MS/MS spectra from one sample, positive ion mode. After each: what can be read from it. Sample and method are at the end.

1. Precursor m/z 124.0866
124.0864 (100, precursor), 107.0744 (2), 107.0588 (7), 106.0663 (7), 93.0679 (3), 83.0607 (25, C4H7N2+ loss of C2H3N), 81.0564 (4), 42.0574 (2), 42.0345 (57, C2H4N+ loss of C4H6N2)
Assignment: Composition C6H10N3+; not identified further. RT = 1684 s

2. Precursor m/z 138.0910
138.0910 (100, precursor), 136.0777 (4), 121.0880 (42, C8H11N+•), 120.0808 (7, C8H10N+ loss of H2O), 110.0879 (8), 95.0713 (9), 94.0669 (9), 93.0694 (12, C7H9+ loss of CH3NO), 78.0328 (7, C5H4N+ loss of C3H8O), 43.0187 (7, C2H3O+ loss of C6H9N)
Assignment: Composition C8H12NO+; not identified further. RT = 1699 s.
Candidates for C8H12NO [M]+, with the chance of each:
  1-hydroxy-2,3,6-trimethylpyridin-1-ium, Cc1ccc(C)[n+](O)c1C 8%
  1-hydroxy-3,4,5-trimethylpyridin-1-ium, Cc1c[n+](O)cc(C)c1C 7%
  1-hydroxy-2,4,5-trimethylpyridin-1-ium, Cc1cc(C)[n+](O)cc1C 6%
  1-hydroxy-2,4,6-trimethylpyridin-1-ium, Cc1cc(C)[n+](O)c(C)c1 6%
  1-hydroxy-2,3,4-trimethylpyridin-1-ium, Cc1cc[n+](O)c(C)c1C 5%
  something else 68%

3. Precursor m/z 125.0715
125.0718 (33, precursor), 97.0753 (9, C5H9N2+ loss of CO), 96.0662 (12), 84.0874 (2), 84.0452 (100, C4H6NO+ loss of C2H3N), 80.0489 (7, C5H6N+ loss of CH3NO), 79.0531 (10), 66.0331 (6, C4H4N+ loss of C2H5NO), 44.0145 (16), 42.0343 (70, C2H4N+ loss of C4H5NO)
Assignment: Composition C6H9N2O+; not identified further. RT = 1701 s

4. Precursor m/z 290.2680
290.2674 (100, precursor), 242.2470 (66, C15H32NO+ loss of CH4O2), 122.0804 (40, C4H12NO3+ loss of C12H24), 118.0881 (16), 111.0438 (9), 91.0530 (14, C7H7+ loss of C9H29NO3), 58.0646 (11, C3H8N+), 57.0702 (34, C4H9+), 56.0499 (11, C3H6N+), 45.0341 (10, C2H5O+)
Assignment: Composition C16H36NO3+; not identified further. RT = 1703 s.
Candidates, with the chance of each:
  hydroxyhexadecanoate, CCCCCCCCCCCCCCC(O)C(=O)O as [M+NH4]+ 10%
  N,N-bis(2-hydroxyethyl)dodecan-1-amine oxide, CCCCCCCCCCCC[N+]([O-])(CCO)CCO as [M+H]+ 5%
  something else 85%

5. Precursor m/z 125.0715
125.0700 (25, precursor), 108.0818 (14), 107.0613 (31), 97.0725 (10), 84.0588 (25), 84.0444 (62, C4H6NO+ loss of C2H3N), 69.0459 (19), 68.0491 (26, C4H6N+ loss of C2H3NO), 43.0285 (13), 42.0345 (100, C2H4N+ loss of C4H5NO)
Assignment: Composition C6H9N2O+; not identified further. RT = 1703 s

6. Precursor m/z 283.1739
225.0245 (3), 177.0854 (17), 134.0900 (3), 133.0875 (4), 99.0776 (6), 89.0585 (36, C4H9O2+ (piece *CCOCCO)), 85.0988 (9), 71.0490 (8, C4H7O+), 45.0343 (100, C2H5O+)
Assignment: Hexaethylene glycol, OCCOCCOCCOCCOCCOCCO; C12H26O7, [M+H]+. No standard was run. Likely class: Organooxygen compounds. RT = 1708 s.
Candidates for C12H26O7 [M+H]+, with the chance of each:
  Hexaethylene glycol, OCCOCCOCCOCCOCCOCCO 95%
  something else 5%

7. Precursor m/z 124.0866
124.0862 (100, precursor), 107.0931 (1), 107.0598 (27, C6H7N2+ loss of NH3), 106.0667 (12), 83.0852 (2), 83.0601 (76, C4H7N2+ loss of C2H3N), 82.0740 (3), 77.0382 (11), 66.0331 (2), 42.0340 (38, C2H4N+ loss of C4H6N2)
Assignment: Composition C6H10N3+; not identified further. RT = 1715 s

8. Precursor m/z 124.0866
124.0857 (35, precursor), 122.0197 (7), 107.0583 (6), 106.0629 (5), 83.0603 (70, C4H7N2+ loss of C2H3N), 67.0545 (8, C5H7+ loss of CH3N3), 43.0170 (7), 42.0348 (100, C2H4N+ loss of C4H6N2)
Assignment: Composition C6H10N3+; not identified further. RT = 1716 s

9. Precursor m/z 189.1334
172.0851 (7), 144.1129 (51, C6H14N3O+ loss of CH3NO), 130.0843 (19), 126.1013 (7, C6H12N3+ loss of CH5NO2), 109.0750 (19, C6H9N2+ loss of CH8N2O2), 86.0950 (4), 84.0807 (100, C5H10N+ loss of C2H7N3O2), 72.0795 (3), 60.0554 (6), 56.0494 (11, C3H6N+ loss of C4H11N3O2)
Assignment: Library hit: Homoarginine; C7H16N4O2; [M+H]+; N=C(N)NCCCCC(N)C(=O)O. Regioisomers cannot be ruled out by MS2. RT = 1720 s

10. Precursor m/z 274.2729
274.2730 (100, precursor), 256.2619 (5, C16H34NO+ loss of H2O), 166.0494 (4), 126.0540 (3), 106.0867 (12), 93.0694 (4, C7H9+ loss of C9H27NO2), 88.0741 (5), 70.0650 (5), 57.0698 (18, C4H9+), 41.0385 (5, C3H5+)
Assignment: Composition C16H36NO2+; not identified further. RT = 1731 s

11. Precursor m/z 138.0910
138.0922 (100, precursor), 136.0766 (7), 121.0884 (72, C8H11N+•), 120.0825 (9), 110.0974 (3), 95.0690 (10), 78.0481 (14), 77.0381 (6, C6H5+ loss of C2H7NO), 53.0395 (16, C4H5+ loss of C4H7NO), 43.0181 (12, C2H3O+ loss of C6H9N)
Assignment: Composition C8H12NO+; not identified further. RT = 1733 s.
Candidates, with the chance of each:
  2,4,6-Trimethylpyridine 1-oxide, Cc1cc(C)[n+]([O-])c(C)c1 as [M+H]+ 11%
  1-hydroxy-3,4,5-trimethylpyridin-1-ium, Cc1c[n+](O)cc(C)c1C as [M]+ 10%
  1-hydroxy-2,3,6-trimethylpyridin-1-ium, Cc1ccc(C)[n+](O)c1C as [M]+ 9%
  1-hydroxy-2,3,4-trimethylpyridin-1-ium, Cc1cc[n+](O)c(C)c1C as [M]+ 5%
  something else 65%

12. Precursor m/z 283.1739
177.0836 (12), 133.0880 (6), 107.0860 (2), 89.0600 (100, C4H9O2+ (piece *CCOCCO)), 71.0852 (8, C5H11+), 45.0337 (85, C2H5O+)
Assignment: Hexaethylene glycol, OCCOCCOCCOCCOCCOCCO; C12H26O7, [M+H]+. No standard was run. RT = 1739 s.
Candidates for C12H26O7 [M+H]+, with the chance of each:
  Hexaethylene glycol, OCCOCCOCCOCCOCCOCCO 96%
  something else 4%

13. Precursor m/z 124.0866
124.0867 (70, precursor), 109.0511 (1), 107.0608 (19, C6H7N2+ loss of NH3), 96.0784 (5), 83.0604 (88, C4H7N2+ loss of C2H3N), 67.0538 (1), 66.0346 (5, C4H4N+ loss of C2H6N2), 42.0341 (100, C2H4N+ loss of C4H6N2)
Assignment: Composition C6H10N3+; not identified further. RT = 1746 s

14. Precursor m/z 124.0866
124.0860 (100, precursor), 108.0815 (4), 107.0818 (2), 107.0590 (16), 83.0600 (68, C4H7N2+ loss of C2H3N), 66.0361 (4), 43.0179 (6), 42.0644 (1), 42.0342 (70, C2H4N+ loss of C4H6N2)
Assignment: Composition C6H10N3+; not identified further. RT = 1748 s

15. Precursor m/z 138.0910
138.0907 (100, precursor), 121.0886 (37, C8H11N+•), 121.0407 (7), 120.0802 (14, C8H10N+ loss of H2O), 110.0948 (8), 106.0642 (10, C7H8N+ loss of CH4O), 95.0727 (18), 91.0524 (5), 77.0404 (8), 43.0181 (9, C2H3O+ loss of C6H9N)
Assignment: C8H12NO+; most likely C8H11NO as [M+H]+. No structure assigned. RT = 1764 s.
Candidates, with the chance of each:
  2,4,6-Trimethylpyridine 1-oxide, Cc1cc(C)[n+]([O-])c(C)c1 as [M+H]+ 25%
  1-hydroxy-2,4,5-trimethylpyridin-1-ium, Cc1cc(C)[n+](O)cc1C as [M]+ 13%
  1-hydroxy-2,3,6-trimethylpyridin-1-ium, Cc1ccc(C)[n+](O)c1C as [M]+ 9%
  1-hydroxy-2,3,4-trimethylpyridin-1-ium, Cc1cc[n+](O)c(C)c1C as [M]+ 7%
  2,3,5-trimethyl-1-oxidopyridin-1-ium, Cc1cc(C)c(C)[n+]([O-])c1 as [M+H]+ 4%
  something else 42%

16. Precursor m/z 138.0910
138.0909 (100, precursor), 121.0892 (47, C8H11N+•), 120.0799 (35, C8H10N+ loss of H2O), 110.0933 (7), 106.0638 (7), 96.0796 (13, C6H10N+ loss of C2H2O), 95.0721 (12), 69.0691 (7, C5H9+ loss of C3H3NO), 43.0181 (19, C2H3O+ loss of C6H9N), 41.0388 (11, C3H5+ loss of C5H7NO)
Assignment: C8H12NO+; most likely C8H11NO as [M+H]+. No structure assigned. RT = 1765 s.
Candidates, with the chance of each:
  2,4,6-Trimethylpyridine 1-oxide, Cc1cc(C)[n+]([O-])c(C)c1 as [M+H]+ 25%
  1-hydroxy-2,4,5-trimethylpyridin-1-ium, Cc1cc(C)[n+](O)cc1C as [M]+ 13%
  1-hydroxy-2,3,6-trimethylpyridin-1-ium, Cc1ccc(C)[n+](O)c1C as [M]+ 9%
  1-hydroxy-2,3,4-trimethylpyridin-1-ium, Cc1cc[n+](O)c(C)c1C as [M]+ 7%
  2,3,5-trimethyl-1-oxidopyridin-1-ium, Cc1cc(C)c(C)[n+]([O-])c1 as [M+H]+ 4%
  something else 42%

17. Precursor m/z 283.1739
177.1088 (13), 177.0869 (27), 165.0378 (8), 134.0870 (9), 133.0877 (10), 97.1014 (4, C7H13+ loss of C5H14O7), 89.0600 (48, C4H9O2+ (piece *CCOCCO)), 87.0441 (16, C4H7O2+ loss of C8H20O5), 59.0481 (10, C3H7O+), 45.0338 (100, C2H5O+)
Assignment: Hexaethylene glycol, OCCOCCOCCOCCOCCOCCO; C12H26O7, [M+H]+. No standard was run. RT = 1772 s.
Candidates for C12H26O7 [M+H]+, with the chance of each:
  Hexaethylene glycol, OCCOCCOCCOCCOCCOCCO 93%
  something else 7%

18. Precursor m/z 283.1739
266.1128 (6), 238.0988 (4), 177.0860 (8), 133.0838 (10), 95.0846 (8, C7H11+ loss of C5H16O7), 89.0599 (100, C4H9O2+ (piece *CCOCCO)), 87.0445 (5, C4H7O2+ loss of C8H20O5), 73.0388 (15), 45.0341 (86, C2H5O+), 43.0182 (14, C2H3O+)
Assignment: Hexaethylene glycol, OCCOCCOCCOCCOCCOCCO; C12H26O7, [M+H]+. No standard was run. RT = 1774 s.
Candidates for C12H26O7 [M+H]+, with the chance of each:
  Hexaethylene glycol, OCCOCCOCCOCCOCCOCCO 94%
  something else 6%

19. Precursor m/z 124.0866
124.0869 (63, precursor), 107.1003 (2), 107.0603 (36, C6H7N2+ loss of NH3), 106.0631 (12), 83.0605 (81, C4H7N2+ loss of C2H3N), 66.0340 (13, C4H4N+ loss of C2H6N2), 43.0380 (9), 42.0616 (3), 42.0345 (100, C2H4N+ loss of C4H6N2)
Assignment: Composition C6H10N3+; not identified further. RT = 1779 s

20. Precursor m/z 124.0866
124.0860 (100, precursor), 107.0609 (12, C6H7N2+ loss of NH3), 106.0844 (1), 106.0617 (6), 83.0607 (30, C4H7N2+ loss of C2H3N), 79.0538 (7), 68.0589 (4), 67.0410 (5), 66.0333 (11, C4H4N+ loss of C2H6N2), 42.0347 (43, C2H4N+ loss of C4H6N2)
Assignment: Composition C6H10N3+; not identified further. RT = 1780 s

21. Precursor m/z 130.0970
130.0951 (12), 84.0793 (4), 71.0495 (61, C4H7O+ loss of CH5N3), 70.0661 (34), 60.0556 (44), 57.0705 (8, C4H9+ loss of CH3N3O), 56.9414 (7), 56.0490 (10, C3H6N+ loss of C2H6N2O), 43.0550 (100, C3H7+ loss of C2H5N3O), 41.0387 (29, C3H5+ loss of C2H7N3O)
Assignment: C5H12N3O+; most likely C5H11N3O as [M+H]+. No structure assigned. RT = 1783 s.
Candidates, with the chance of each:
  4-guanidinobutanal, N=C(N)NCCCC=O as [M+H]+ 34%
  1-(diaminomethylidene)pyrrolidin-1-ium-2-ol, NC(N)=[N+]1CCCC1O as [M+H]+ 11%
  something else 55%

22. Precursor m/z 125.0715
108.0465 (5), 107.0605 (16, C6H7N2+ loss of H2O), 84.0624 (25), 84.0444 (100, C4H6NO+ loss of C2H3N), 83.0590 (5), 69.0424 (2), 67.0175 (5, C4H3O+ loss of C2H6N2), 43.0178 (9, C2H3O+ loss of C4H6N2), 42.0339 (42, C2H4N+ loss of C4H5NO)
Assignment: Composition C6H9N2O+; not identified further. RT = 1790 s

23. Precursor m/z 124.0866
124.0866 (100, precursor), 107.0573 (3), 96.0552 (9, C4H6N3+ loss of C2H4), 83.0943 (1), 83.0607 (24, C4H7N2+ loss of C2H3N), 66.0304 (2), 59.0597 (6, C2H7N2+ loss of C4H3N), 54.0311 (5), 42.0623 (1), 42.0348 (49, C2H4N+ loss of C4H6N2)
Assignment: Composition C6H10N3+; not identified further. RT = 1811 s

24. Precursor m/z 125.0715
125.0699 (38, precursor), 98.9830 (7), 84.0814 (4), 84.0580 (31), 84.0432 (57, C4H6NO+ loss of C2H3N), 79.0535 (12), 69.0342 (26, C4H5O+ loss of C2H4N2), 66.0307 (6), 42.0346 (100, C2H4N+ loss of C4H5NO), 41.0378 (14, C3H5+ loss of C3H4N2O)
Assignment: Composition C6H9N2O+; not identified further. RT = 1811 s

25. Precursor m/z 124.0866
124.0860 (65, precursor), 83.0609 (57, C4H7N2+ loss of C2H3N), 56.0486 (3), 42.0344 (100, C2H4N+ loss of C4H6N2)
Assignment: Composition C6H10N3+; not identified further. RT = 1812 s

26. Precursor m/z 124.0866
124.0864 (100, precursor), 107.0598 (12, C6H7N2+ loss of NH3), 96.0582 (7), 83.0945 (1), 83.0602 (57, C4H7N2+ loss of C2H3N), 82.0621 (3), 66.0341 (19, C4H4N+ loss of C2H6N2), 43.0296 (10), 42.0590 (2), 42.0343 (48, C2H4N+ loss of C4H6N2)
Assignment: Composition C6H10N3+; not identified further. RT = 1844 s

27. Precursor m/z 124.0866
124.0870 (100, precursor), 107.0594 (5, C6H7N2+ loss of NH3), 96.0409 (3), 83.0608 (43, C4H7N2+ loss of C2H3N), 66.0332 (2, C4H4N+ loss of C2H6N2), 42.0338 (48, C2H4N+ loss of C4H6N2)
Assignment: Composition C6H10N3+; not identified further. RT = 1846 s

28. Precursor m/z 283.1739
219.2061 (7), 198.2071 (6), 177.0840 (13), 133.0865 (3), 123.1152 (15), 111.0434 (13, C6H7O2+ loss of C6H20O5), 89.0597 (39, C4H9O2+ (piece *CCOCCO)), 83.0478 (5), 69.0712 (10), 45.0343 (100, C2H5O+)
Assignment: Hexaethylene glycol, OCCOCCOCCOCCOCCOCCO; C12H26O7, [M+H]+. No standard was run. RT = 1847 s.
Candidates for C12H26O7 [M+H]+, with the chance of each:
  Hexaethylene glycol, OCCOCCOCCOCCOCCOCCO 93%
  something else 7%

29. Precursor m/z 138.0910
138.0913 (100, precursor), 121.1216 (1), 121.0875 (72, C8H11N+•), 95.0709 (8), 80.0562 (12), 72.0802 (3, C4H10N+ loss of C4H2O), 67.0532 (24, C5H7+ loss of C3H5NO), 43.0181 (27, C2H3O+ loss of C6H9N)
Assignment: Composition C8H12NO+; not identified further. RT = 1864 s.
Candidates, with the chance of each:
  2,4,6-Trimethylpyridine 1-oxide, Cc1cc(C)[n+]([O-])c(C)c1 as [M+H]+ 17%
  1-hydroxy-3,4,5-trimethylpyridin-1-ium, Cc1c[n+](O)cc(C)c1C as [M]+ 9%
  1-hydroxy-2,3,4-trimethylpyridin-1-ium, Cc1cc[n+](O)c(C)c1C as [M]+ 9%
  1-hydroxy-2,3,6-trimethylpyridin-1-ium, Cc1ccc(C)[n+](O)c1C as [M]+ 8%
  2,4,5-trimethyl-1-oxidopyridin-1-ium, Cc1cc(C)[n+]([O-])cc1C as [M+H]+ 4%
  something else 53%

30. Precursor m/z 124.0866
124.0861 (100, precursor), 108.0446 (2), 107.0824 (3), 84.0451 (14), 83.0608 (62, C4H7N2+ loss of C2H3N), 67.0164 (6), 53.0391 (8, C4H5+ loss of C2H5N3), 42.0347 (84, C2H4N+ loss of C4H6N2)
Assignment: Composition C6H10N3+; not identified further. RT = 1876 s

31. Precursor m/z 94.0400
94.0400 (100, precursor), 77.0386 (9), 76.0181 (3), 67.0602 (2), 67.0293 (79, C3H3N2+ loss of HCN), 52.0186 (15, C3H2N+ loss of CH2N2), 40.0460 (1), 40.0191 (42, C2H2N+ loss of C2H2N2)
Assignment: C4H4N3+; most likely C4H3N3 as [M+H]+. No structure assigned. RT = 1877 s

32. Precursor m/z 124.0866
124.0862 (100, precursor), 107.0598 (28, C6H7N2+ loss of NH3), 106.0638 (25), 96.0816 (6), 83.0591 (17), 79.0535 (17), 66.0340 (9, C4H4N+ loss of C2H6N2), 42.0344 (96, C2H4N+ loss of C4H6N2)
Assignment: Composition C6H10N3+; not identified further. RT = 1878 s

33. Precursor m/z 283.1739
184.0695 (3), 177.0858 (18), 134.0883 (11), 126.9737 (10), 110.0721 (6), 89.0602 (77, C4H9O2+ (piece *CCOCCO)), 73.0645 (10, C4H9O+), 57.0693 (4, C4H9+), 45.0607 (3), 45.0344 (100, C2H5O+)
Assignment: Hexaethylene glycol, OCCOCCOCCOCCOCCOCCO; C12H26O7, [M+H]+. No standard was run. RT = 1881 s.
Candidates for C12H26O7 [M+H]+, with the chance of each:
  Hexaethylene glycol, OCCOCCOCCOCCOCCOCCO 93%
  something else 7%

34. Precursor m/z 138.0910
138.0912 (70, precursor), 121.0887 (100, C8H11N+•), 120.0823 (5), 120.0433 (3), 106.0636 (5), 96.0816 (25, C6H10N+ loss of C2H2O), 95.0734 (8), 91.0534 (7, C7H7+ loss of CH5NO), 44.0497 (2), 41.0384 (4)
Assignment: Composition C8H12NO+; not identified further. RT = 1895 s.
Candidates, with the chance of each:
  2,4,6-Trimethylpyridine 1-oxide, Cc1cc(C)[n+]([O-])c(C)c1 as [M+H]+ 17%
  1-hydroxy-3,4,5-trimethylpyridin-1-ium, Cc1c[n+](O)cc(C)c1C as [M]+ 9%
  1-hydroxy-2,3,4-trimethylpyridin-1-ium, Cc1cc[n+](O)c(C)c1C as [M]+ 9%
  1-hydroxy-2,3,6-trimethylpyridin-1-ium, Cc1ccc(C)[n+](O)c1C as [M]+ 8%
  2,4,5-trimethyl-1-oxidopyridin-1-ium, Cc1cc(C)[n+]([O-])cc1C as [M+H]+ 4%
  something else 53%

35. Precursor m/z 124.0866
124.0871 (100, precursor), 107.0603 (7, C6H7N2+ loss of NH3), 106.0655 (5), 96.0419 (5), 83.0601 (47, C4H7N2+ loss of C2H3N), 68.0662 (1), 68.0488 (6, C4H6N+ loss of C2H4N2), 66.0312 (4), 42.9737 (1), 42.0347 (16, C2H4N+ loss of C4H6N2)
Assignment: Composition C6H10N3+; not identified further. RT = 1910 s

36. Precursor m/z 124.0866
124.0870 (100, precursor), 96.0907 (1), 96.0449 (9), 83.0908 (1), 83.0597 (42, C4H7N2+ loss of C2H3N), 68.0498 (8, C4H6N+ loss of C2H4N2), 66.0335 (12, C4H4N+ loss of C2H6N2), 42.0343 (36, C2H4N+ loss of C4H6N2), 41.0374 (10)
Assignment: Composition C6H10N3+; not identified further. RT = 1912 s

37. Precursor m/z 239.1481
221.1249 (2), 193.0030 (2), 137.0561 (4), 123.0801 (10, C8H11O+ loss of C2H12O5), 89.0595 (25, C4H9O2+ loss of C6H14O4), 83.0485 (9, C5H7O+ loss of C5H16O5), 67.0802 (1), 67.0542 (17, C5H7+ loss of C5H16O6), 45.0339 (100, C2H5O+ loss of C8H18O5), 43.0186 (2)
Assignment: C10H23O6+; most likely C10H22O6 as [M+H]+. No structure assigned. RT = 1914 s.
Candidates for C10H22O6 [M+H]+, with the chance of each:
  pentaethylene glycol, OCCOCCOCCOCCOCCO 25%
  something else 75%

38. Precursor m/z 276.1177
242.0639 (2), 196.0555 (2), 168.0654 (5, C8H10NO3+ loss of C2H8N2O3), 147.0743 (19), 131.0509 (3), 130.0494 (100, C5H8NO3+ loss of C5H10N2O3), 102.0543 (8, C4H8NO2+ loss of C6H10N2O4), 101.0717 (13, C4H9N2O+ loss of C6H9NO5), 84.0447 (48, C4H6NO+ loss of C6H12N2O5), 70.0661 (2)
Assignment: Composition C10H18N3O6+; not identified further. RT = 1923 s

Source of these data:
Source: Homo sapiens
MS platform: 6545 Q-TOF LC/MS
Study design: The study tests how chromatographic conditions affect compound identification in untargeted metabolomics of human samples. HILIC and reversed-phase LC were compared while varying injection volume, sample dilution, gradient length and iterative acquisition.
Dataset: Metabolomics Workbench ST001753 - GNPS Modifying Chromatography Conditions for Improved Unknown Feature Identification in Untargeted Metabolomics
